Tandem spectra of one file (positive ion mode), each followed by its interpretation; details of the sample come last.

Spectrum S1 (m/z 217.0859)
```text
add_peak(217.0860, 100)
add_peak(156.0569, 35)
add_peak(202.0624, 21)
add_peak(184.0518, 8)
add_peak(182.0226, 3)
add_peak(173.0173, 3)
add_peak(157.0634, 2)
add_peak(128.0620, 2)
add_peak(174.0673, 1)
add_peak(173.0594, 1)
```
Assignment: The ion is C13H13O3+. RT 230 s.
Peak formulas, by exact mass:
156.0569: C11H8O+•
184.0518: C12H8O2+•
202.0624: C12H10O3+•
217.0860: precursor

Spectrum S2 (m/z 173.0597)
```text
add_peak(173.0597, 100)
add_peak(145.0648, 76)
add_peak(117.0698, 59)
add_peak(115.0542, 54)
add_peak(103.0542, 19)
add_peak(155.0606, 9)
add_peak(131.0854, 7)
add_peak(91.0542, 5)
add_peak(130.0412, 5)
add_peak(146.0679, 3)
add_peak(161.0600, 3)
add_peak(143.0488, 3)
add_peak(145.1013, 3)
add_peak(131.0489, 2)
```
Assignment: The ion is C11H9O2+. RT 231 s.
Peak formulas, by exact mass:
91.0542: C7H7+ (C4H2O2 lost)
103.0542: C8H7+ (C3H2O2 lost)
115.0542: C9H7+ (C2H2O2 lost)
117.0698: C9H9+ (C2O2 lost)
145.0648: C10H9O+ (CO lost)
173.0597: precursor
Structure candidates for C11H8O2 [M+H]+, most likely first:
Menadione, CC1=CC(=O)c2ccccc2C1=O 14%
8-methylnaphthalene-1,2-dione, Cc1cccc2c1C(=O)C(=O)C=C2 5%
6-methylnaphthalene-1,2-dione, Cc1ccc2c(c1)C=CC(=O)C2=O 3%
not listed 78%

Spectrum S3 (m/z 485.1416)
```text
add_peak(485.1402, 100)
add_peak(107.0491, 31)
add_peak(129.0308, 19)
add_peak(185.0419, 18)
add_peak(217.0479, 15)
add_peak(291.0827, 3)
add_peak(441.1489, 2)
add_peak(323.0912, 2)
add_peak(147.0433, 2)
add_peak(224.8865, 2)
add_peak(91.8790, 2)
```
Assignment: Ion C23H26NaO10+, likely [M+Na]+ of C23H26O10; structure open. RT 232 s.
Peak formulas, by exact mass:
107.0491: C7H7O+
129.0308: C7H6NaO+
147.0433: C9H7O2+
185.0419: C6H10NaO5+
217.0479: C10H10NaO4+
323.0912: C19H15O5+ (C4H11NaO5 lost)
485.1402: precursor
Structure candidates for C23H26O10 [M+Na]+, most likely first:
Populoside c, COc1cc(C=CC(=O)OCc2ccccc2OC2OC(CO)C(O)C(O)C2O)ccc1O 10%
not listed 90%

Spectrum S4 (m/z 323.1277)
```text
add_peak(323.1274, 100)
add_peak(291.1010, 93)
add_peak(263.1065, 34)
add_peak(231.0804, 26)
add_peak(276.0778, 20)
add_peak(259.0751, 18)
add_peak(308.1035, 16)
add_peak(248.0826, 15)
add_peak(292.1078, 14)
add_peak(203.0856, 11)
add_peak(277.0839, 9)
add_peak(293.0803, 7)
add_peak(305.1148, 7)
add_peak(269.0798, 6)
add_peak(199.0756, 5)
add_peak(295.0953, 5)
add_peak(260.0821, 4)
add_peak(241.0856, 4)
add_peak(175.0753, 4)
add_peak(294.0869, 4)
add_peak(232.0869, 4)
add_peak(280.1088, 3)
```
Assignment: The ion is C20H19O4+. RT 233 s.
Peak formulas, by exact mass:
175.0753: C11H11O2+ (C9H8O2 lost)
199.0756: C13H11O2+ (C7H8O2 lost)
203.0856: C16H11+ (C4H8O4 lost)
231.0804: C17H11O+ (C3H8O3 lost)
241.0856: C15H13O3+ (C5H6O lost)
248.0826: C17H12O2+•
259.0751: C18H11O2+ (C2H8O2 lost)
263.1065: C18H15O2+ (C2H4O2 lost)
269.0798: C16H13O4+ (C4H6 lost)
276.0778: C18H12O3+•
291.1010: C19H15O3+ (CH4O lost)
293.0803: C18H13O4+ (C2H6 lost)
308.1035: C19H16O4+•
323.1274: precursor

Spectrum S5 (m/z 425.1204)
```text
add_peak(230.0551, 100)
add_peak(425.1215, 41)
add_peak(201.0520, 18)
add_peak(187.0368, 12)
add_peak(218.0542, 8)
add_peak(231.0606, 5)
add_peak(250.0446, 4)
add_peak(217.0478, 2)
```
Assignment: Ion C21H22NaO8+, likely [M+Na]+ of C21H22O8; structure open. RT 234 s.
Peak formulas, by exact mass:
187.0368: C9H8NaO3+
201.0520: C10H10NaO3+
230.0551: C11H11NaO4+•
425.1215: precursor
Structure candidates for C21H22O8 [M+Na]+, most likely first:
COc1cc(C(=O)C(CO)Oc2c(OC)cc(C=CC=O)cc2OC)ccc1O (in silico) 20%
not listed 80%

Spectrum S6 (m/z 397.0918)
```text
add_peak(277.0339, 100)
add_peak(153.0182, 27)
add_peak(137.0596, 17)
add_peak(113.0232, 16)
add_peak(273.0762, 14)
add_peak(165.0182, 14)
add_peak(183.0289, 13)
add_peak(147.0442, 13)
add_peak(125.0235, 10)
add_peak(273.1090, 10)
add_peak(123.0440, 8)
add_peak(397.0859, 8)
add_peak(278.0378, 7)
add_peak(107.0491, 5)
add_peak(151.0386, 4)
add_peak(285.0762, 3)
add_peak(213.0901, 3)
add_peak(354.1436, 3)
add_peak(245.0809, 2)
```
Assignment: Ion C21H17O8+, likely [M+H]+ of C21H16O8; structure open. Class: Flavonoids. RT 236 s.
Peak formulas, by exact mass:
107.0491: C7H7O+
113.0232: C5H5O3+
123.0440: C7H7O2+
125.0235: C6H5O3+
137.0596: C8H9O2+
147.0442: C9H7O2+
153.0182: C7H5O4+
165.0182: C8H5O4+
183.0289: C8H7O5+
273.0762: C15H13O5+ (C6H4O3 lost)
277.0339: C13H9O7+ (C8H8O lost)

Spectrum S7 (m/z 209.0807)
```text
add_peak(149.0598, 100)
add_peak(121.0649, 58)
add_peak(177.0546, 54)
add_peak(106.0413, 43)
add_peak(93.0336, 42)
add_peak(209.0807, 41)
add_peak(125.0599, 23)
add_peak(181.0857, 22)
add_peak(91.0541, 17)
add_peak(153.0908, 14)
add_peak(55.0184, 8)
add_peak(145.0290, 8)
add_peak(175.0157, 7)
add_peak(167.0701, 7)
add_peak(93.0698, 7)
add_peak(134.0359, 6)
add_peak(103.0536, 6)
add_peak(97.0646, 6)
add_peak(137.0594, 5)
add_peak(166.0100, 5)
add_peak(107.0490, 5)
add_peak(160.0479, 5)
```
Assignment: The ion is C11H13O4+. RT 240 s.
Peak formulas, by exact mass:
55.0184: C3H3O+ (C8H10O3 lost)
91.0541: C7H7+ (C4H6O4 lost)
93.0336: C6H5O+ (C5H8O3 lost)
93.0698: C7H9+ (C4H4O4 lost)
97.0646: C6H9O+ (C5H4O3 lost)
103.0536: C8H7+ (C3H6O4 lost)
106.0413: C7H6O+•
107.0490: C7H7O+ (C4H6O3 lost)
121.0649: C8H9O+ (C3H4O3 lost)
125.0599: C7H9O2+ (C4H4O2 lost)
137.0594: C8H9O2+ (C3H4O2 lost)
145.0290: C9H5O2+ (C2H8O2 lost)
149.0598: C9H9O2+ (C2H4O2 lost)
153.0908: C9H13O2+ (C2O2 lost)
167.0701: C9H11O3+ (C2H2O lost)
177.0546: C10H9O3+ (CH4O lost)
181.0857: C10H13O3+ (CO lost)
209.0807: precursor

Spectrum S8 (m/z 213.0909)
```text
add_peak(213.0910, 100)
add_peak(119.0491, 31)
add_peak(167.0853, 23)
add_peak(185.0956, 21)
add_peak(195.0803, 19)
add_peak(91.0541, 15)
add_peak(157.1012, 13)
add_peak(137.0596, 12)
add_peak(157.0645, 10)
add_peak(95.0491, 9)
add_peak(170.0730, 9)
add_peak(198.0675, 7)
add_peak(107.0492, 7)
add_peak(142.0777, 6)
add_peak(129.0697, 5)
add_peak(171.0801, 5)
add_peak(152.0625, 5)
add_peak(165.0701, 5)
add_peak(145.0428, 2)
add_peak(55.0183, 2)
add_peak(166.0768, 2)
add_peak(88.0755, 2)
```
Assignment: The ion is C14H13O2+. RT 241 s.
Peak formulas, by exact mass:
55.0183: C3H3O+ (C11H10O lost)
91.0541: C7H7+ (C7H6O2 lost)
95.0491: C6H7O+ (C8H6O lost)
107.0492: C7H7O+ (C7H6O lost)
119.0491: C8H7O+ (C6H6O lost)
129.0697: C10H9+ (C4H4O2 lost)
137.0596: C8H9O2+ (C6H4 lost)
142.0777: C11H10+•
152.0625: C12H8+•
157.0645: C11H9O+ (C3H4O lost)
157.1012: C12H13+ (C2O2 lost)
165.0701: C13H9+ (CH4O2 lost)
167.0853: C13H11+ (CH2O2 lost)
170.0730: C12H10O+•
171.0801: C12H11O+ (C2H2O lost)
185.0956: C13H13O+ (CO lost)
195.0803: C14H11O+ (H2O lost)
198.0675: C13H10O2+•
213.0910: precursor

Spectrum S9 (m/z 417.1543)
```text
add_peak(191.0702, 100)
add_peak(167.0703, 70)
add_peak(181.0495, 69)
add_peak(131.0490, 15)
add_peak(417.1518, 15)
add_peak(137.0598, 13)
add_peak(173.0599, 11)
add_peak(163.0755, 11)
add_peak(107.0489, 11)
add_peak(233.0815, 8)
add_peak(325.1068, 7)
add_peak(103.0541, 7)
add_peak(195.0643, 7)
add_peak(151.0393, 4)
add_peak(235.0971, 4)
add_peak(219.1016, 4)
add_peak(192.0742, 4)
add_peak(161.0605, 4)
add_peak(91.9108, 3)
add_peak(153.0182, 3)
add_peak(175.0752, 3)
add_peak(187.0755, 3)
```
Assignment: The ion is C22H25O8+. Class: Furanoid lignans. RT 243 s.
Peak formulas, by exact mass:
103.0541: C8H7+
107.0489: C7H7O+
131.0490: C9H7O+
137.0598: C8H9O2+
151.0393: C8H7O3+
163.0755: C10H11O2+
167.0703: C9H11O3+
173.0599: C11H9O2+
181.0495: C9H9O4+
191.0702: C11H11O3+
195.0643: C10H11O4+
233.0815: C13H13O4+ (C9H12O4 lost)
235.0971: C13H15O4+ (C9H10O4 lost)
325.1068: C19H17O5+ (C3H8O3 lost)
417.1518: precursor

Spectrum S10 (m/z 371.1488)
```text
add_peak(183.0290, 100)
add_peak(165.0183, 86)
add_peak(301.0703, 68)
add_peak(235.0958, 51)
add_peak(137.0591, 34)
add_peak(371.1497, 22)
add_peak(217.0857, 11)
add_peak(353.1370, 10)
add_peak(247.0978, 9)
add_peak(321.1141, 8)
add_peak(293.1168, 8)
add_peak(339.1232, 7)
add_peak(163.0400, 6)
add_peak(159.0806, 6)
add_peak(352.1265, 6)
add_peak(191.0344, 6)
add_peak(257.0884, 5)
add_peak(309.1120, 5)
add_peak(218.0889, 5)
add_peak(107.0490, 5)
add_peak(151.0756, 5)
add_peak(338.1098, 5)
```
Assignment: The ion is C21H23O6+. Class: Flavonoids. RT 244 s.
Peak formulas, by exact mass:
107.0490: C7H7O+
137.0591: C8H9O2+
151.0756: C9H11O2+
159.0806: C11H11O+
165.0183: C8H5O4+
183.0290: C8H7O5+ (C13H16O lost)
191.0344: C10H7O4+ (C11H16O2 lost)
217.0857: C13H13O3+ (C8H10O3 lost)
235.0958: C13H15O4+ (C8H8O2 lost)
293.1168: C19H17O3+ (C2H6O3 lost)
301.0703: C16H13O6+ (C5H10 lost)
309.1120: C19H17O4+ (C2H6O2 lost)
339.1232: C20H19O5+ (CH4O lost)
353.1370: C21H21O5+ (H2O lost)
371.1497: precursor

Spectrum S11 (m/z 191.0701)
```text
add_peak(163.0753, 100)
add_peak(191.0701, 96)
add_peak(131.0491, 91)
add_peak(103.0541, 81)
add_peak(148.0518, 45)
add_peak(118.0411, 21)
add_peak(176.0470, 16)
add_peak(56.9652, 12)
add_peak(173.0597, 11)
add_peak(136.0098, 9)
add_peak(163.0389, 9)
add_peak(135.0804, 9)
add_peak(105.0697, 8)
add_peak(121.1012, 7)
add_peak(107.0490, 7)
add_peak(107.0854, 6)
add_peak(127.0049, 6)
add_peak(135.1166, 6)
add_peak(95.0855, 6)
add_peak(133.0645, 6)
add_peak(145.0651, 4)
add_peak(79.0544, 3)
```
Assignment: Level 3: related to the [M+H-H2O]+ ion of IsoFerulic acid, COc1ccc(C=CC(=O)O)cc1O, with +CH2 (+14.0157 Da). Ion formula C11H11O3+. The scaffold is a hypothesis. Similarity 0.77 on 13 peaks. Co-elutes with S9, which gives this ion as a fragment: possibly formed in the source. RT 245 s.
Peak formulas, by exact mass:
79.0544: C6H7+ (C5H4O3 lost)
103.0541: C8H7+ (C3H4O3 lost)
105.0697: C8H9+ (C3H2O3 lost)
107.0490: C7H7O+ (C4H4O2 lost)
107.0854: C8H11+ (C3O3 lost)
131.0491: C9H7O+ (C2H4O2 lost)
133.0645: C9H9O+ (C2H2O2 lost)
135.0804: C9H11O+ (C2O2 lost)
145.0651: C10H9O+ (CH2O2 lost)
148.0518: C9H8O2+•
163.0389: C9H7O3+ (C2H4 lost)
163.0753: C10H11O2+ (CO lost)
173.0597: C11H9O2+ (H2O lost)
176.0470: C10H8O3+•
191.0701: precursor

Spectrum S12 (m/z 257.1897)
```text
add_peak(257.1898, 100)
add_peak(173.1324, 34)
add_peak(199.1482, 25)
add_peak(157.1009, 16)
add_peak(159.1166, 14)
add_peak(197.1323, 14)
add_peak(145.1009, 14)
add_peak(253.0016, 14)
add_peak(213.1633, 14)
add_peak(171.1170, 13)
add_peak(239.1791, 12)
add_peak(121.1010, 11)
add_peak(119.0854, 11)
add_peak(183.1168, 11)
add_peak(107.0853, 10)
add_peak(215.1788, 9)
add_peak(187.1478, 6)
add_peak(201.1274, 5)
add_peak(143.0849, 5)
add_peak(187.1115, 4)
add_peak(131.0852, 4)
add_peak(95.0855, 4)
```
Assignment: The ion is C18H25O+. RT 245 s.
Peak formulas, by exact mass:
95.0855: C7H11+ (C11H14O lost)
107.0853: C8H11+ (C10H14O lost)
119.0854: C9H11+ (C9H14O lost)
121.1010: C9H13+ (C9H12O lost)
131.0852: C10H11+ (C8H14O lost)
143.0849: C11H11+ (C7H14O lost)
145.1009: C11H13+ (C7H12O lost)
157.1009: C12H13+ (C6H12O lost)
159.1166: C12H15+ (C6H10O lost)
171.1170: C13H15+ (C5H10O lost)
173.1324: C13H17+ (C5H8O lost)
183.1168: C14H15+ (C4H10O lost)
187.1115: C13H15O+ (C5H10 lost)
187.1478: C14H19+ (C4H6O lost)
197.1323: C15H17+ (C3H8O lost)
199.1482: C15H19+ (C3H6O lost)
201.1274: C14H17O+ (C4H8 lost)
213.1633: C16H21+ (C2H4O lost)
215.1788: C16H23+ (C2H2O lost)
239.1791: C18H23+ (H2O lost)
257.1898: precursor

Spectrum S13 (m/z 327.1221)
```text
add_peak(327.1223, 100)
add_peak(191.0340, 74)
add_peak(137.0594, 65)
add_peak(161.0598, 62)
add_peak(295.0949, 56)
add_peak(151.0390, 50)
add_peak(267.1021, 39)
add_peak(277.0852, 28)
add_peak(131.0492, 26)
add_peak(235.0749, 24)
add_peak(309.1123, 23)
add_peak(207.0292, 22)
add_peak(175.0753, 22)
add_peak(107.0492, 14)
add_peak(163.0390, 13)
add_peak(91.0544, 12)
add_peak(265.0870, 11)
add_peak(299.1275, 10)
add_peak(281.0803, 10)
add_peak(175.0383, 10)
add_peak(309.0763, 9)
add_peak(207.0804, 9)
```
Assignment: The ion is C19H19O5+. RT 246 s.
Peak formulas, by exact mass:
91.0544: C7H7+
107.0492: C7H7O+
131.0492: C9H7O+ (C10H12O4 lost)
137.0594: C8H9O2+ (C11H10O3 lost)
151.0390: C8H7O3+ (C11H12O2 lost)
161.0598: C10H9O2+ (C9H10O3 lost)
163.0390: C9H7O3+ (C10H12O2 lost)
175.0383: C10H7O3+ (C9H12O2 lost)
175.0753: C11H11O2+ (C8H8O3 lost)
191.0340: C10H7O4+ (C9H12O lost)
207.0292: C10H7O5+ (C9H12 lost)
207.0804: C15H11O+ (C4H8O4 lost)
235.0749: C16H11O2+ (C3H8O3 lost)
267.1021: C17H15O3+ (C2H4O2 lost)
277.0852: C18H13O3+ (CH6O2 lost)
281.0803: C17H13O4+ (C2H6O lost)
299.1275: C18H19O4+ (CO lost)
309.1123: C19H17O4+ (H2O lost)
327.1223: precursor

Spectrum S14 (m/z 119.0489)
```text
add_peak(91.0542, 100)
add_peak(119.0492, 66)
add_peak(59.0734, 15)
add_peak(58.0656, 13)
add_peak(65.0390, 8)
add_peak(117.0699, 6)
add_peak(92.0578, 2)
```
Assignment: The ion is C8H7O+. RT 247 s.
Peak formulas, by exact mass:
65.0390: C5H5+ (C3H2O lost)
91.0542: C7H7+ (CO lost)
119.0492: precursor
Structure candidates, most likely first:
Phenylacetic acid, O=C(O)Cc1ccccc1 as [M+H-H2O]+ 18%
Benzofuran, c1ccc2occc2c1 as [M+H]+ 7%
2-[(E)-but-1-en-3-ynyl]furan, C#CC=Cc1ccco1 as [M+H]+ 4%
not listed 71%

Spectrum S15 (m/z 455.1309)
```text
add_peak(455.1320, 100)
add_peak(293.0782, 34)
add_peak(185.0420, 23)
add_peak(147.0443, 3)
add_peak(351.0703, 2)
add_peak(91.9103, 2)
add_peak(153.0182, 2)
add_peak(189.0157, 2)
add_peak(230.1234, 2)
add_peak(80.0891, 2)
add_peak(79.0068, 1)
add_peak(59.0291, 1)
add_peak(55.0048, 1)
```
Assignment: Ion C22H24NaO9+, likely [M+Na]+ of C22H24O9; structure open. RT 249 s.
Peak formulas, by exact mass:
147.0443: C9H7O2+
153.0182: C7H5O4+
185.0420: C6H10NaO5+
189.0157: C8H6NaO4+
293.0782: C16H14NaO4+ (C6H10O5 lost)
351.0703: C16H15O9+ (C6H9Na lost)
455.1320: precursor

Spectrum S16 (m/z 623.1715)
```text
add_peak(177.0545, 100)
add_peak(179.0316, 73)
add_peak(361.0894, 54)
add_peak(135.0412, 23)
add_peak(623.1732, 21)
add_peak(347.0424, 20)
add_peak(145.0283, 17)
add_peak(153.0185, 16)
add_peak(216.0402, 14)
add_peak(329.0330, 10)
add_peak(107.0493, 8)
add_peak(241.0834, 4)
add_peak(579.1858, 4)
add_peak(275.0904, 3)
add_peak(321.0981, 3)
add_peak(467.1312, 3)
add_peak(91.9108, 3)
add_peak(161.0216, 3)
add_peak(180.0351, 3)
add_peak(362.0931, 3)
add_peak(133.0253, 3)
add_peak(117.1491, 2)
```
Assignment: Ion C30H32NaO13+, likely [M+Na]+ of C30H32O13; structure open. RT 249 s.
Peak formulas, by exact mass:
107.0493: C7H7O+
135.0412: C6H8NaO2+
145.0283: C9H5O2+
153.0185: C7H5O4+
177.0545: C10H9O3+
179.0316: C7H8NaO4+
216.0402: C10H9NaO4+•
329.0330: C7H14NaO13+
361.0894: C16H18NaO8+
623.1732: precursor

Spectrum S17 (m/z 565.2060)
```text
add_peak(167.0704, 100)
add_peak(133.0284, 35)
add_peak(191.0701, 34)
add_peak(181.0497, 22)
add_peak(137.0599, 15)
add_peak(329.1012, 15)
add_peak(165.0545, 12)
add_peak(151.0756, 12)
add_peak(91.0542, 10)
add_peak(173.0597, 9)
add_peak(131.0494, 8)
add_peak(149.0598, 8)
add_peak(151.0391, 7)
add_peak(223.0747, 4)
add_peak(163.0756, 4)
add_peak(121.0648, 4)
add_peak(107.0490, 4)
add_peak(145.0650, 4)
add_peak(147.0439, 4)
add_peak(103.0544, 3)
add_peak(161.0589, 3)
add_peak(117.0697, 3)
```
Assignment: The ion is C31H33O10+. RT 251 s.
Peak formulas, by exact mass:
91.0542: C7H7+
131.0494: C9H7O+
133.0284: C8H5O2+
137.0599: C8H9O2+
149.0598: C9H9O2+
151.0391: C8H7O3+
151.0756: C9H11O2+
165.0545: C9H9O3+
167.0704: C9H11O3+
173.0597: C11H9O2+
181.0497: C9H9O4+
191.0701: C11H11O3+
329.1012: C18H17O6+

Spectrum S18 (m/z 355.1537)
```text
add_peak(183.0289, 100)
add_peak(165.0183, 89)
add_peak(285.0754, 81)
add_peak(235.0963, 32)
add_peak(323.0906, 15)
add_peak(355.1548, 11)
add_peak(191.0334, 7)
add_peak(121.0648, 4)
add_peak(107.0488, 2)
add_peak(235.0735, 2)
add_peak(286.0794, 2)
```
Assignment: The ion is C21H23O5+. RT 254 s.
Peak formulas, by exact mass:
121.0648: C8H9O+
165.0183: C8H5O4+ (C13H18O lost)
183.0289: C8H7O5+ (C13H16 lost)
191.0334: C10H7O4+ (C11H16O lost)
235.0963: C13H15O4+ (C8H8O lost)
285.0754: C16H13O5+ (C5H10 lost)
355.1548: precursor

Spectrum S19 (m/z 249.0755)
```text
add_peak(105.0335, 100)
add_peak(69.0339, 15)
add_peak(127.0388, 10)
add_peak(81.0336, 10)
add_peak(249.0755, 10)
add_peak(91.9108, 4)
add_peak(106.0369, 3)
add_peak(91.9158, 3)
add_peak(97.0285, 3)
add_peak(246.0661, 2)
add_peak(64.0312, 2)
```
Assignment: The ion is C13H13O5+. RT 255 s.
Peak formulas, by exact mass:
69.0339: C4H5O+ (C9H8O4 lost)
81.0336: C5H5O+ (C8H8O4 lost)
105.0335: C7H5O+ (C6H8O4 lost)
127.0388: C6H7O3+ (C7H6O2 lost)
249.0755: precursor
Structure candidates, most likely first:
O=C(OC1C2OCC(O2)C2OC21)c1ccccc1 as [M+H]+ 17%
O=C(OC1COC2C(=O)COC12)c1ccccc1 as [M+H]+ 14%
O=C(OC1C(O)C2COC(O2)C1O)c1ccccc1 as [M+H-H2O]+ 5%
O=C(OC1C2COC(O2)C2OC12)c1ccccc1 as [M+H]+ (in silico) 3%
not listed 61%

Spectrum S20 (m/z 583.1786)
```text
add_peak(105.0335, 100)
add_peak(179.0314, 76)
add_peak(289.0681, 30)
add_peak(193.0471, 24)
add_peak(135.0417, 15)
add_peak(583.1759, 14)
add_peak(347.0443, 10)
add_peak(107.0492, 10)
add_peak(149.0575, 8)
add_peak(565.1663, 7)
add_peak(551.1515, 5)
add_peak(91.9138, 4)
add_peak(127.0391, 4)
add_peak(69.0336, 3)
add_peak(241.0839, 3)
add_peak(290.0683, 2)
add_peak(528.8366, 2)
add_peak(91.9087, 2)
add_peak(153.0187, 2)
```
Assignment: Ion C28H32NaO12+, likely [M+Na]+ of C28H32O12; structure open. RT 256 s.
Peak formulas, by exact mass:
105.0335: C7H5O+
107.0492: C7H7O+
135.0417: C6H8NaO2+
149.0575: C7H10NaO2+
179.0314: C7H8NaO4+
193.0471: C8H10NaO4+
289.0681: C13H14NaO6+
551.1515: C27H28NaO11+ (CH4O lost)
565.1663: C28H30NaO11+ (H2O lost)
583.1759: precursor

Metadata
Species: Mus musculus
Mass spectrometer: Q Exactive
Study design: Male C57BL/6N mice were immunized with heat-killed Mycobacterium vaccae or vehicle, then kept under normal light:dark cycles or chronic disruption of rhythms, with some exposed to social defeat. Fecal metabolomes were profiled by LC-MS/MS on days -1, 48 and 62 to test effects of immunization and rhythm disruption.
Strain: C57BL/6N
Time: day -1
Social defeat: SD
Material: feces
Treatment: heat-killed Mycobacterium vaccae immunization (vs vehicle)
Setting: chronic disruption of rhythms
Latitude and longitude as deposited: 40.10 N, 107.25 W
Method: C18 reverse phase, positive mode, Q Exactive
Study: ONR Primary - Stool
Accession: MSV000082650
